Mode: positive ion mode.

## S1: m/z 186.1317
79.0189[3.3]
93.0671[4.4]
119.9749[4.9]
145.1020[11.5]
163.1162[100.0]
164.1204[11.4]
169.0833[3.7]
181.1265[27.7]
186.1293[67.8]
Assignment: Not annotated. Retention 3.9 min.

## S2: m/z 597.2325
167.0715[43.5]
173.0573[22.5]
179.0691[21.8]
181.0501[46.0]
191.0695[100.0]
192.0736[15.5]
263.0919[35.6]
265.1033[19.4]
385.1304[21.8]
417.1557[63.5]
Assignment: The ion is C32H37O11+. Confidence 0.93. Retention 4.0 min.
Annotated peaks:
m/z 179.0691 C10H11O3+
m/z 181.0501 C9H9O4+
m/z 191.0695 C11H11O3+
m/z 263.0919 C14H15O5+
m/z 385.1304 C21H21O7+
m/z 417.1557 C22H25O8+

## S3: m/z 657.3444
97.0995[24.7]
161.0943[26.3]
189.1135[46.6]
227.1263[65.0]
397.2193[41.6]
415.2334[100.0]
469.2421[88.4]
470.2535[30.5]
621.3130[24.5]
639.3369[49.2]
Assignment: Best formula C39H46F2N4OS as [M+H]+; not identified further. Retention 5.5 min.
Annotated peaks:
m/z 161.0943 C9H11N3+•
m/z 397.2193 C23H27F2N4+
m/z 470.2535 C31H36NOS+
m/z 621.3130 C39H44FN3OS+•
m/z 639.3369 C39H45F2N4S+ (H2O lost)

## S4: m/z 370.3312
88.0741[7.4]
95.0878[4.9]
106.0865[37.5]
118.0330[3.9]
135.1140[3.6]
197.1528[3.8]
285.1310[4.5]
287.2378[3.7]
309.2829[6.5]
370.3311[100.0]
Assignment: The ion is C22H44NO3+. Confidence 1.00. Retention 6.8 min.
Annotated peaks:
m/z 106.0865 C4H12NO2+
m/z 197.1528 C12H21O2+
m/z 370.3311 C22H44NO3+ precursor

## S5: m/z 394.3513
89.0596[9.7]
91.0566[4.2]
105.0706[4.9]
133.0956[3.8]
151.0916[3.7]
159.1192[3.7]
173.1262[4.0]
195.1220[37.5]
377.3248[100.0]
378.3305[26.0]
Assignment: Likely formula C21H44O5 ([M+NH4]+, ion C21H48NO5+). Confidence 0.93. Retention 7.0 min.
Possible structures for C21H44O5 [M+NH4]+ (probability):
2-[2-[2-(2-tridecoxyethoxy)ethoxy]ethoxy]ethanol, CCCCCCCCCCCCCOCCOCCOCCOCCO 0.24
2-[2-[2-[2-(11-methyldodecoxy)ethoxy]ethoxy]ethoxy]ethanol, CC(C)CCCCCCCCCCOCCOCCOCCOCCO 0.10
CCCCCCCCCC(C)CCOCCOCCOCCOCCO (in silico) 0.03
something else 0.63
Annotated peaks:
m/z 105.0706 C8H9+
m/z 195.1220 C8H19O5+
m/z 377.3248 C21H45O5+ (NH3 lost)

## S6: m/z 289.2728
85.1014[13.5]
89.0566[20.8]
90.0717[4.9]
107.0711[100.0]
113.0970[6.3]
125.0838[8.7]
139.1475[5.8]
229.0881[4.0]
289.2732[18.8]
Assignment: Likely formula C17H36O3 ([M+H]+, ion C17H37O3+). Confidence 0.96. Retention 7.0 min.
Possible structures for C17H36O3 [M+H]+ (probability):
2-(2-tridecoxyethoxy)ethanol, CCCCCCCCCCCCCOCCOCCO 0.39
2-[2-(11-methyldodecoxy)ethoxy]ethanol, CC(C)CCCCCCCCCCOCCOCCO 0.04
something else 0.57
Annotated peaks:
m/z 85.1014 C6H13+
m/z 107.0711 C4H11O3+
m/z 113.0970 C7H13O+
m/z 139.1475 C10H19+
m/z 289.2732 C17H37O3+ precursor

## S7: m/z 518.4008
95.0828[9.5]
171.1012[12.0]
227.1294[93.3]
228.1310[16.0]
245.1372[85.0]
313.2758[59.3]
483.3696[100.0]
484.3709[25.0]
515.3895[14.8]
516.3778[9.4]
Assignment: The ion is C28H56NO7+. Confidence 1.00. Retention 7.7 min.
Annotated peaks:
m/z 171.1012 C9H15O3+
m/z 227.1294 C15H17NO+•
m/z 245.1372 C12H21O5+
m/z 313.2758 C19H37O3+
m/z 483.3696 C28H51O6+ (H2O + NH3 lost)

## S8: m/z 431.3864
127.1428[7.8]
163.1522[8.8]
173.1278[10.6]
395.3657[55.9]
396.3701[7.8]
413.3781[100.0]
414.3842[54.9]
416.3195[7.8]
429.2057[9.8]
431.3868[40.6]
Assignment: The ion is C29H51O2+. Confidence 0.95. Retention 7.8 min.
Annotated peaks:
m/z 395.3657 C29H47+ (2 H2O lost)
m/z 413.3781 C29H49O+ (H2O lost)
m/z 414.3842 C29H50O+•
m/z 431.3868 C29H51O2+ precursor

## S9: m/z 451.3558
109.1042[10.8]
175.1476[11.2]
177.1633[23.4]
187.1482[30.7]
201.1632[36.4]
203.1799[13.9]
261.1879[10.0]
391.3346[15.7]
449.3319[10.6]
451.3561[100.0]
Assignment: The ion is C31H47O2+. Class: Prenol lipids. Confidence 0.95. Retention 7.9 min.
Annotated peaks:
m/z 175.1476 C13H19+
m/z 177.1633 C13H21+
m/z 187.1482 C14H19+
m/z 201.1632 C15H21+
m/z 203.1799 C15H23+
m/z 391.3346 C29H43+ (C2H4O2 lost)
m/z 451.3561 C31H47O2+ precursor

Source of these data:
Organism: Homo sapiens
Instrument: maXis
Preparation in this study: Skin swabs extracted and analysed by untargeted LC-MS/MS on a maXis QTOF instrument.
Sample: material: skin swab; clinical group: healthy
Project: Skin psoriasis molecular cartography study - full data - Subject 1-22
